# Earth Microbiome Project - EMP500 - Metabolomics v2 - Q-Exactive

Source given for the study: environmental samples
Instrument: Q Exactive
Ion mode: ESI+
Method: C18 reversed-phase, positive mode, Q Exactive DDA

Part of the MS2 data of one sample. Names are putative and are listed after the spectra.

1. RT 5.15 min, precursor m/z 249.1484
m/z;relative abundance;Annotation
79.0543;25;C6H7+
81.0700;32;C6H9+
91.0542;21;C7H7+
107.0855;40;C8H11+
109.0647;30;C7H9O+
135.0803;206;C9H11O+
137.0596;164;C8H9O2+
148.0882;34;C10H12O+•
149.0961;30;C10H13O+
249.1481;999;C15H21O3+ precursor
2. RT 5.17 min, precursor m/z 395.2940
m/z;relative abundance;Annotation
81.0700;250;C6H9+
93.0699;261;C7H9+
95.0855;303;C7H11+
105.0698;213;C8H9+
107.0856;277;C8H11+
119.0855;230;C9H11+
145.1009;240;C11H13+
359.2730;225;C27H35+
377.2840;677;C27H37O+
395.2940;999;C27H39O2+ precursor
3. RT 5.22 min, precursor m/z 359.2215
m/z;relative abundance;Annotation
81.0700;410;C6H9+
113.0596;664;C6H9O2+
131.0855;400;C10H11+
133.1010;344;C10H13+
175.1480;537;C13H19+
187.1479;593;C14H19+
189.1637;374;C14H21+
201.1636;479;C15H21+
341.2108;455;C22H29O3+
359.2213;999;C22H31O4+ precursor
4. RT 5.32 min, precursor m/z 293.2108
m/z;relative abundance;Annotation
81.0700;69;C6H9+
93.0699;55;C7H9+
95.0855;89;C7H11+
107.0855;46;C8H11+
121.1010;50;C9H13+
123.0804;104;C8H11O+
151.1117;879;C10H15O+
237.1482;78;C14H21O3+
275.2012;69;C18H27O2+
293.2112;999;C18H29O3+ precursor
5. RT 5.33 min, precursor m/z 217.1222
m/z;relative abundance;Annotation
91.0542;129;C7H7+
117.0698;242;C9H9+
129.0698;362;C10H9+
143.0854;255;C11H11+
155.0855;184;C12H11+
157.1012;681;C12H13+
171.1167;438;C13H15+
181.1011;301;C14H13+
199.1115;738;C14H15O+
217.1224;999;C14H17O2+ precursor
6. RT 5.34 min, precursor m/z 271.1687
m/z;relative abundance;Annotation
117.0698;210;C9H9+
129.0698;255;C10H9+
143.0854;639;C11H11+
157.1012;297;C12H13+
169.1012;246;C13H13+
171.1167;261;C13H15+
211.1480;411;C16H19+
235.1481;426;C18H19+
253.1586;330;C18H21O+
271.1693;999;C18H23O2+ precursor
7. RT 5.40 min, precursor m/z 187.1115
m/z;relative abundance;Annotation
67.0545;67;C5H7+
91.0541;76;C7H7+
117.0698;202;C9H9+
131.0855;303;C10H11+
141.0696;124;C11H9+
143.0854;133;C11H11+
145.1011;278;C11H13+
159.1169;129;C12H15+
169.1011;262;C13H13+
187.1117;999;C13H15O+ precursor
8. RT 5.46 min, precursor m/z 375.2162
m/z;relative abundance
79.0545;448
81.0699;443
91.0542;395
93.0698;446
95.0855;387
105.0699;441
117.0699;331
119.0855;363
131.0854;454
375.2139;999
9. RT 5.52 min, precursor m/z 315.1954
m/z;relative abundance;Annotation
81.0700;373;C6H9+
87.0441;484;C4H7O2+
115.0389;352;C5H7O3+
117.0698;394;C9H9+
129.0697;308;C10H9+
131.0854;332;C10H11+
143.0855;321;C11H11+
185.1323;661;C14H17+
297.1848;718;C20H25O2+
315.1957;999;C20H27O3+ precursor
10. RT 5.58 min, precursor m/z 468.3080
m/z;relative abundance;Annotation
86.0965;131;C5H12N+
104.1069;149;C5H14NO+
124.9998;55;C2H6O4P+
184.0733;999;C5H15NO4P+
11. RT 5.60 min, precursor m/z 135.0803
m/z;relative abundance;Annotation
55.0183;53;C3H3O+
79.0544;226;C6H7+
91.0542;187;C7H7+
93.0698;236;C7H9+
105.0699;119;C8H9+
107.0491;55;C7H7O+
107.0855;999;C8H11+
109.0648;83;C7H9O+
117.0698;47;C9H9+
135.0803;449;C9H11O+ precursor
12. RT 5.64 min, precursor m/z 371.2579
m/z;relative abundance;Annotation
60.0812;125;
69.0701;112;C5H9+
85.0285;999;C4H5O2+
86.0318;248;
131.0857;102;C10H11+
268.2633;152;
307.2055;148;C22H27O+
325.2158;116;C22H29O2+
353.2469;131;C24H33O2+
371.2571;175;C24H35O3+ precursor
13. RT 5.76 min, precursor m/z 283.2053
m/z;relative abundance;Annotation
129.0697;153;C10H9+
155.0855;148;C12H11+
169.1010;134;C13H13+
171.1166;100;C13H15+
181.1012;97;C14H13+
195.1166;156;C15H15+
209.1323;109;C16H17+
223.1482;145;C17H19+
265.1948;272;C20H25+
283.2050;999;C20H27O+ precursor
14. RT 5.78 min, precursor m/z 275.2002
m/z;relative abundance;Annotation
81.0700;175;C6H9+
91.0542;364;C7H7+
95.0855;178;C7H11+
105.0699;292;C8H9+
119.0855;311;C9H11+
133.1010;306;C10H13+
147.1168;203;C11H15+
161.1324;170;C12H17+
173.1325;220;C13H17+
275.2006;999;C18H27O2+ precursor
15. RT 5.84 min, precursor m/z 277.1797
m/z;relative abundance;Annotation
81.0700;126;C6H9+
109.0648;64;C7H9O+
111.0440;121;C6H7O2+
135.1167;52;C10H15+
137.0597;999;C8H9O2+
147.1167;48;C11H15+
161.0961;54;C11H13O+
203.1795;50;C15H23+
231.1744;65;C16H23O+
277.1803;57;C17H25O3+ precursor
16. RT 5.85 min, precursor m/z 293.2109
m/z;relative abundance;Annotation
69.0700;63;C5H9+
81.0701;76;C6H9+
95.0856;104;C7H11+
107.0858;65;C8H11+
123.0805;101;C8H11O+
151.1116;168;C10H15O+
179.1427;92;C12H19O+
237.1471;63;
275.2024;83;
293.2117;999;C18H29O3+ precursor
17. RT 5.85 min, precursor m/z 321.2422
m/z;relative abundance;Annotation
81.0700;52;C6H9+
95.0855;50;C7H11+
109.0647;40;C7H9O+
121.1011;48;C9H13+
123.0804;250;C8H11O+
151.1117;888;C10H15O+
179.1429;49;C12H19O+
265.1797;196;C16H25O3+
303.2314;73;C20H31O2+
321.2423;999;C20H33O3+ precursor
18. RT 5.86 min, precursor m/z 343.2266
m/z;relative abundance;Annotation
91.0542;322;C7H7+
93.0699;345;C7H9+
97.0648;366;C6H9O+
117.0698;364;C9H9+
119.0855;333;C9H11+
131.0855;412;C10H11+
143.0854;334;C11H11+
145.1012;339;C11H13+
325.2159;702;C22H29O2+
343.2265;999;C22H31O3+ precursor
19. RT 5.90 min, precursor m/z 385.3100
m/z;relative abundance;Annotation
57.0339;184;C3H5O+
113.0961;448;C7H13O+
145.1011;243;C11H13+
185.1324;203;C14H17+
187.1480;255;C14H19+
239.1794;243;C18H23+
295.2423;183;C22H31+
349.2888;527;C26H37+
367.2993;999;C26H39O+
385.3052;422;
20. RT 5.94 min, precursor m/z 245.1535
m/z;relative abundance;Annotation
91.0543;131;C7H7+
117.0698;322;C9H9+
131.0855;320;C10H11+
143.0855;177;C11H11+
157.1012;145;C12H13+
183.1168;146;C14H15+
185.1324;557;C14H17+
209.1324;256;C16H17+
227.1430;273;C16H19O+
245.1537;999;C16H21O2+ precursor

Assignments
1 (249.1484): Ion C15H21O3+, likely [M+H]+ of C15H20O3; structure open. Likely class: Prenol lipids.
2 (395.2940): The ion is C27H39O2+. Likely class: Steroids and steroid derivatives. Confidence 1.00.
Structure candidates, most likely first: Calcipotriol, C=C1C(=CC=C2CCCC3(C)C2CCC3C(C)C=CC(O)C2CC2)CC(O)CC1O as [M+H-H2O]+ (0.19); C=C1CCC(O)CC1=CC=C1CCCC2(C)C(C(C)CC#CC(C)(C)O)=CCC12 as [M+H]+ (0.05); C=C1C(=CC=C2CCCC3(C)C2CCC3C(C)CCC(O)C2(C)CO2)CC(O)CC1O as [M+H-2H2O]+ (0.04); CC(C=CC(=O)C(C)(C)O)C1CCC2C3C(O)C=C4CC(O)CCC4(C)C3CCC12C as [M+H-2H2O]+ (in silico) (0.03); something else (0.69)
3 (359.2215): The ion is C22H31O4+.
4 (293.2108): The ion is C18H29O3+. Confidence 1.00.
5 (217.1222): The ion is C14H17O2+. Possibly formed in the source. Confidence 1.00.
6 (271.1687): The ion is C18H23O2+. Confidence 1.00.
7 (187.1115): The ion is C13H15O+. Confidence 0.99.
8 (375.2162): No confident match or formula.
9 (315.1954): The ion is C20H27O3+. Confidence 1.00.
10 (468.3080): lysophosphatidylcholine; LPC 14:0; C22H46NO7P; [M+H]+. The spectrum gives chain length, not branching or attachment site.
11 (135.0803): The ion is C9H11O+.
12 (371.2579): The ion is C24H35O3+.
13 (283.2053): The ion is C20H27O+.
14 (275.2002): The ion is C18H27O2+.
15 (277.1797): The ion is C17H25O3+. Confidence 1.00.
16 (293.2109): The ion is C18H29O3+.
17 (321.2422): The ion is C20H33O3+.
18 (343.2266): The ion is C22H31O3+.
19 (385.3100): Ion C26H41O2+, likely [M+H-2H2O]+ of C26H44O4; structure open. Confidence 0.70.
Structure candidates for C26H44O4 [M+H-2H2O]+, most likely first: CCC(=O)CCC(C)C1CCC2C3C(O)CC4CC(O)CCC4(C)C3CC(O)C12C (0.42); CCC(=O)CCC(C)C1CCC2C3CC(O)C4CC(O)CCC4(C)C3CC(O)C12C (0.05); CC(=O)CCC(C)C1CCC2C3C(O)CC4(C)CC(O)CCC4(C)C3CC(O)C12C (0.04); CCC(=O)CCC(C)C1CCC2C3CC(O)C4(O)CC(O)CCC4(C)C3CCC12C (in silico) (0.03); something else (0.46)
20 (245.1535): The ion is C16H21O2+. Confidence 1.00.
